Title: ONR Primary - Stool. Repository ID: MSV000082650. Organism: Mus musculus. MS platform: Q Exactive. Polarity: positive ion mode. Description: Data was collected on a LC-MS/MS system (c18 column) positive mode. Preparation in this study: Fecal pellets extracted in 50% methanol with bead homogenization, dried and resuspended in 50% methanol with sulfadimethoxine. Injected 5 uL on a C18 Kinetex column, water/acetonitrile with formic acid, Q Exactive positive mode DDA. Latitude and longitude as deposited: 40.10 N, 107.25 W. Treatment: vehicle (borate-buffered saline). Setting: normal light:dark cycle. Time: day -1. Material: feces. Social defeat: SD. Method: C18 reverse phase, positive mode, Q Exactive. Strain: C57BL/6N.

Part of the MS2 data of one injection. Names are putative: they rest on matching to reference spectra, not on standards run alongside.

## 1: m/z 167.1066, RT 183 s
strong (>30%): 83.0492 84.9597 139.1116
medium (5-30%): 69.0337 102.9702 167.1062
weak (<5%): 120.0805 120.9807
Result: Ion formula C10H15O2+; adduct and structure open. (p = 1.00).
Peak assignments: 69.0337: C4H5O+ (loss of C6H10O); 83.0492: C5H7O+ (loss of C5H8O); 139.1116: C9H15O+ (loss of CO); 167.1062: precursor

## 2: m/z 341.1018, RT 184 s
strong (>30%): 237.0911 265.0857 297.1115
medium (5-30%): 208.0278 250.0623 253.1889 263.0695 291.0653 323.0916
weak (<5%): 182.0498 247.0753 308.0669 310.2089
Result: C19H17O6+; most likely C19H16O6 as [M+H]+. No structure assigned. (p = 0.95).
Peak assignments: 237.0911: C16H13O2+ (loss of C3H4O4); 263.0695: C17H11O3+ (loss of C2H6O3); 265.0857: C17H13O3+ (loss of C2H4O3); 291.0653: C18H11O4+ (loss of CH6O2); 297.1115: C18H17O4+ (loss of CO2); 323.0916: C19H15O5+ (loss of H2O)

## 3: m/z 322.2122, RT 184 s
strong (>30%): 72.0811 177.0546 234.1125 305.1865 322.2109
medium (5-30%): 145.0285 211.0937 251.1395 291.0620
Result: Ion formula C17H28N3O3+; adduct and structure open. Class: Phenols. (p = 1.00).
Peak assignments: 72.0811: C4H10N+; 145.0285: C9H5O2+ (loss of C8H23N3O); 177.0546: C10H9O3+ (loss of C7H19N3); 234.1125: C13H16NO3+ (loss of C4H12N2); 251.1395: C13H19N2O3+ (loss of C4H9N); 305.1865: C17H25N2O3+ (loss of NH3); 322.2109: precursor

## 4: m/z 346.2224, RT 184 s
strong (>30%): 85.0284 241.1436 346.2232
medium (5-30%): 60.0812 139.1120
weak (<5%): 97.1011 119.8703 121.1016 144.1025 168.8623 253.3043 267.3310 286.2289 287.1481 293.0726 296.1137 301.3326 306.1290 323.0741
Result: Lipid: CAR 10:1;O2 (C17H31NO6, [M+H]+). The places of the oxygens and of any double bond are not determined.
Peak assignments: 60.0812: C3H10N+; 85.0284: C4H5O2+; 97.1011: C7H13+; 139.1120: C9H15O+; 241.1436: C13H21O4+ (loss of C4H11NO2); 287.1481: C14H23O6+ (loss of C3H9N); 346.2232: precursor

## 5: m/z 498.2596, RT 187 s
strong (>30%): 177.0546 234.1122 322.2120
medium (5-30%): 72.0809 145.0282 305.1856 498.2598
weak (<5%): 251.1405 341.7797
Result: C27H35N3O6, seen as [M+H]+. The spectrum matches Di-feruloyl-spermidine, COc1cc(C=CC(=O)NCCCCNCCCNC(=O)C=Cc2ccc(O)c(OC)c2)ccc1O (MSI level 2). Class: Phenols.
Peak assignments: 145.0282: C9H5O2+; 177.0546: C10H9O3+ feruloyl acylium; 234.1122: C13H16NO3+ (*CCCNC(=O)C=Cc1ccc(O)c(OC)c1); 305.1856: C17H25N2O3+ (loss of C10H11NO3); 322.2120: C17H28N3O3+ (loss of C10H8O3); 498.2598: precursor

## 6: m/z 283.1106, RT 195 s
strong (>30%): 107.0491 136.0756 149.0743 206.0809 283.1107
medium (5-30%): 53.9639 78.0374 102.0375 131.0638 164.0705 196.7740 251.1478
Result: C13H19N2O3S+; most likely C13H18N2O3S as [M+H]+. No structure assigned. (p = 0.97).
Peak assignments: 78.0374: C2H8NS+; 102.0375: C4H8NS+ (loss of C9H11NO3); 107.0491: C7H7O+ (loss of C6H12N2O2S); 131.0638: C5H11N2S+ (loss of C8H8O3); 136.0756: C8H10NO+ (loss of C5H9NO2S); 149.0743: C5H13N2OS+ (loss of C8H6O2); 164.0705: C9H10NO2+ (loss of C4H9NOS); 206.0809: C11H12NO3+ (loss of C2H7NS); 283.1107: precursor
Ranked candidates for C13H18N2O3S [M+H]+: O=C(CCN=C(O)Cc1ccc(O)cc1)NCCS (in silico): 12%; none of these: 88%

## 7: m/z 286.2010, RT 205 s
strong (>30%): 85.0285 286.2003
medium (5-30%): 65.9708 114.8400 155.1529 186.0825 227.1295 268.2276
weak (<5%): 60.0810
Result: CAR 8:1, C15H27NO4, [M+H]+; acylcarnitine by its class-specific fragments.
Peak assignments: 60.0810: C3H10N+; 85.0285: C4H5O2+; 286.2003: precursor

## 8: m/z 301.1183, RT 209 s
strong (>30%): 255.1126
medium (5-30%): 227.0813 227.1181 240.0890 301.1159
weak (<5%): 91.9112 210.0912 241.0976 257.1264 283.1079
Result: C16H17N2O4+; most likely C16H16N2O4 as [M+H]+. No structure assigned. (p = 0.84).
Peak assignments: 227.0813: C13H11N2O2+ (loss of C3H6O2); 227.1181: C14H15N2O+ (loss of C2H2O3); 255.1126: C15H15N2O2+ (loss of CH2O2); 283.1079: C16H15N2O3+ (loss of H2O); 301.1159: precursor
Ranked candidates for C16H16N2O4 [M+H]+: C=CC1=C(C)C(=CC2=C(C)C(=CCC(=O)O)C(=O)N2)NC1=O (in silico): 5%; C=CC1=C(C)C(=O)NC1=CC1=C(C)C(=CCC(=O)O)C(=O)N1 (in silico): 5%; none of these: 90%

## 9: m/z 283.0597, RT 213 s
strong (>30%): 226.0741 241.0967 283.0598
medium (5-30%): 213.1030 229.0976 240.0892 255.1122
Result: No annotation.

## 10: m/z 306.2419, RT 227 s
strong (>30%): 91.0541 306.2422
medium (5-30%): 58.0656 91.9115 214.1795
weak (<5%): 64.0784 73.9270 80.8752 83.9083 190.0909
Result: C19H32NO2+; most likely C19H32NO2 as [M]+. No structure assigned. Class: Benzene and substituted derivatives. (p = 0.95).
Peak assignments: 58.0656: C3H8N+; 91.0541: C7H7+; 214.1795: C12H24NO2+ (loss of C7H8); 306.2422: precursor
Ranked candidates for C19H32NO2 [M]+: C[N+](C)(CCCCCCCCCC(=O)O)Cc1ccccc1 (in silico): 21%; none of these: 79%

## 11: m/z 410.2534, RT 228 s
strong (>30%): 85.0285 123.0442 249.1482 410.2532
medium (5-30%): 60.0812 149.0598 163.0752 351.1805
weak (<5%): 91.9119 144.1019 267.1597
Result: Lipid: CAR 15:4;O2 (C22H35NO6, [M+H]+). The places of the oxygens and of any double bond are not determined.
Peak assignments: 60.0812: C3H10N+; 85.0285: C4H5O2+; 123.0442: C7H7O2+; 149.0598: C9H9O2+; 163.0752: C10H11O2+; 249.1482: C15H21O3+ (loss of C7H15NO3); 267.1597: C15H23O4+ (loss of C7H13NO2); 351.1805: C19H27O6+ (loss of C3H9N); 410.2532: precursor

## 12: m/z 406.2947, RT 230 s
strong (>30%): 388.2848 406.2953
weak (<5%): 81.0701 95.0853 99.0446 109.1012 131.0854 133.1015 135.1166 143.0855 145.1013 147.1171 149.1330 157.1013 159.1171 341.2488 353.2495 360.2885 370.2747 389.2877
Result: C24H40NO4+; most likely C24H39NO4 as [M+H]+. No structure assigned. (p = 0.85).
Peak assignments: 81.0701: C6H9+; 95.0853: C7H11+; 145.1013: C11H13+; 147.1171: C11H15+; 157.1013: C12H13+; 159.1171: C12H15+; 360.2885: C23H38NO2+ (loss of CH2O2); 370.2747: C24H36NO2+ (loss of 2 H2O); 388.2848: C24H38NO3+ (loss of H2O); 406.2953: precursor
Ranked candidates for C24H39NO4 [M+H]+: CC(CCC(=O)O)C1CCC2C3NC(=O)CC4CC(O)CCC4(C)C3CCC12C: 14%; CC(CCC(=O)O)C1CCC2C3C(=NO)CC4CC(O)CCC4(C)C3CCC12C: 10%; CC(CCC(=O)O)C1CCC2C3CCC4CC(O)CCC4(C)C3CC(=O)NC12C: 4%; none of these: 72%

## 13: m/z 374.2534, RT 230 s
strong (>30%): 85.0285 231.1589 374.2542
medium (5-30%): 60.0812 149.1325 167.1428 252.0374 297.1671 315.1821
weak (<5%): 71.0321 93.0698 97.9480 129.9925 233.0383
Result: acylcarnitine; CAR 12:1;O2; C19H35NO6; [M+H]+. Only the carbons, unsaturation and extra oxygens of the chain are known.
Peak assignments: 60.0812: C3H10N+; 85.0285: C4H5O2+; 93.0698: C7H9+; 149.1325: C11H17+; 167.1428: C11H19O+; 231.1589: C12H23O4+ (loss of C7H13NO2); 374.2542: precursor

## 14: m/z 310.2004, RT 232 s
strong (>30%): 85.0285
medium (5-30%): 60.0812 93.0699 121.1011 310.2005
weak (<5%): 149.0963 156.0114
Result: [M+H]+ of CAR 10:3, C17H27NO4 (rule-based lipid annotation). The chain is known only by its carbons and double bonds.
Peak assignments: 60.0812: C3H10N+; 85.0285: C4H5O2+; 93.0699: C7H9+; 121.1011: C9H13+ (loss of C8H15NO4); 149.0963: C10H13O+ (loss of C7H15NO3); 310.2005: precursor

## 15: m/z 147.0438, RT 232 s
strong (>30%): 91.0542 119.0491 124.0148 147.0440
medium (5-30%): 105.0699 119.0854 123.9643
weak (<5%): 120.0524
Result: Ion formula C9H7O2+; adduct and structure open. (p = 1.00).
Peak assignments: 91.0542: C7H7+ (loss of C2O2); 119.0491: C8H7O+ (loss of CO); 147.0440: precursor

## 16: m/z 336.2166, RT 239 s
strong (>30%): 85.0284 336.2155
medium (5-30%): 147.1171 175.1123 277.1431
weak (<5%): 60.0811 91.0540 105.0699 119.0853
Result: Ion formula C19H30NO4+; adduct and structure open. Class: Fatty Acyls. (p = 1.00).
Peak assignments: 85.0284: C4H5O2+; 91.0540: C7H7+; 105.0699: C8H9+; 147.1171: C11H15+ (loss of C8H15NO4); 175.1123: C12H15O+ (loss of C7H15NO3); 277.1431: C16H21O4+ (loss of C3H9N); 336.2155: precursor

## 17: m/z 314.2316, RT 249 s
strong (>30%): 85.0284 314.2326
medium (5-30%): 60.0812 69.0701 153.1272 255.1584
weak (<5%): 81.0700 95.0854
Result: Fragments are those of a acylcarnitine. Mass fits CAR 10:1, C17H31NO4, as [M+H]+. Double-bond position and branching are not determined.
Peak assignments: 60.0812: C3H10N+; 69.0701: C5H9+; 81.0700: C6H9+; 85.0284: C4H5O2+; 153.1272: C10H17O+ (loss of C7H15NO3); 255.1584: C14H23O4+ (loss of C3H9N); 314.2326: precursor

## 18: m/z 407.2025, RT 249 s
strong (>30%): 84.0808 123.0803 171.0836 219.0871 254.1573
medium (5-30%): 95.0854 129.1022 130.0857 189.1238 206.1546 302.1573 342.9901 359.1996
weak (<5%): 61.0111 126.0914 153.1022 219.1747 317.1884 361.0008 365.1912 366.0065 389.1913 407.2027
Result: C18H35N2O4S2+; most likely C18H34N2O4S2 as [M+H]+. No structure assigned. Class: Carboxylic acids and derivatives. (p = 0.92).
Peak assignments: 84.0808: C5H10N+; 95.0854: C7H11+; 123.0803: C8H11O+; 129.1022: C6H13N2O+; 130.0857: C6H12NO2+; 171.0836: C9H15OS+; 189.1238: C8H17N2O3+; 206.1546: C13H20NO+; 219.0871: C10H19OS2+ (loss of C8H16N2O3); 219.1747: C15H23O+ (loss of C3H12N2O3S2); 254.1573: C14H24NOS+ (loss of C4H11NO3S); 302.1573: C18H24NOS+ (loss of H11NO3S); 359.1996: C17H31N2O4S+ (loss of CH4S); 407.2027: precursor
Ranked candidates for C18H34N2O4S2 [M+H]+: CSCCC(CCCCC(=O)NCCCCC(NC(C)=O)C(=O)O)SC (in silico): 12%; none of these: 88%

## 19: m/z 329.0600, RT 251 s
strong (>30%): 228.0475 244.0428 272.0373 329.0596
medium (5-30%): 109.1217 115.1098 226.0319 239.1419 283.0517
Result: C16H13N2O4S+; most likely C16H12N2O4S as [M+H]+. No structure assigned. Class: Carboxylic acids and derivatives. (p = 0.94).
Peak assignments: 226.0319: C13H8NOS+ (loss of C3H5NO3); 228.0475: C13H10NOS+ (loss of C3H3NO3); 244.0428: C13H10NO2S+ (loss of C3H3NO2); 272.0373: C14H10NO3S+ (loss of C2H3NO); 329.0596: precursor

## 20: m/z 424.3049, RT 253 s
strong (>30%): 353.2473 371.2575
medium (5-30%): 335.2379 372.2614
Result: Ion formula C24H42NO5+; adduct and structure open. Class: Steroids and steroid derivatives. (p = 1.00).
Peak assignments: 335.2379: C24H31O+ (loss of H11NO4); 353.2473: C24H33O2+ (loss of H9NO3); 371.2575: C24H35O3+ (loss of 2 H2O + NH3)

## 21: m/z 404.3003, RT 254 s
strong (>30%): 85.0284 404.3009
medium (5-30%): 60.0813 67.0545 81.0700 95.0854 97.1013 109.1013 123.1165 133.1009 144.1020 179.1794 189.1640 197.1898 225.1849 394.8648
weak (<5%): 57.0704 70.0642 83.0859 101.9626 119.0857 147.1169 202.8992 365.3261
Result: Lipid: CAR 14:0;O2 (C21H41NO6, [M+H]+).
Peak assignments: 60.0813: C3H10N+; 67.0545: C5H7+; 70.0642: C4H8N+; 81.0700: C6H9+; 83.0859: C6H11+; 85.0284: C4H5O2+; 95.0854: C7H11+; 97.1013: C7H13+; 109.1013: C8H13+; 119.0857: C9H11+; 123.1165: C9H15+; 133.1009: C10H13+; 144.1020: C7H14NO2+; 147.1169: C11H15+; 179.1794: C13H23+; 189.1640: C14H21+; 197.1898: C13H25O+; 225.1849: C14H25O2+ (loss of C7H17NO4); 404.3009: precursor

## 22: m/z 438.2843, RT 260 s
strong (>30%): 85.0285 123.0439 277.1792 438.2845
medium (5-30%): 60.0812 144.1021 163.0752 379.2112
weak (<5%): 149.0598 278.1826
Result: Level 3: CAR 17:4;O2 | C24H39NO6 | [M+H]+. Only the carbons, unsaturation and extra oxygens of the chain are known.
Peak assignments: 60.0812: C3H10N+; 85.0285: C4H5O2+; 123.0439: C7H7O2+; 144.1021: C7H14NO2+; 163.0752: C10H11O2+; 277.1792: C17H25O3+ (loss of C7H15NO3); 379.2112: C21H31O6+ (loss of C3H9N); 438.2845: precursor
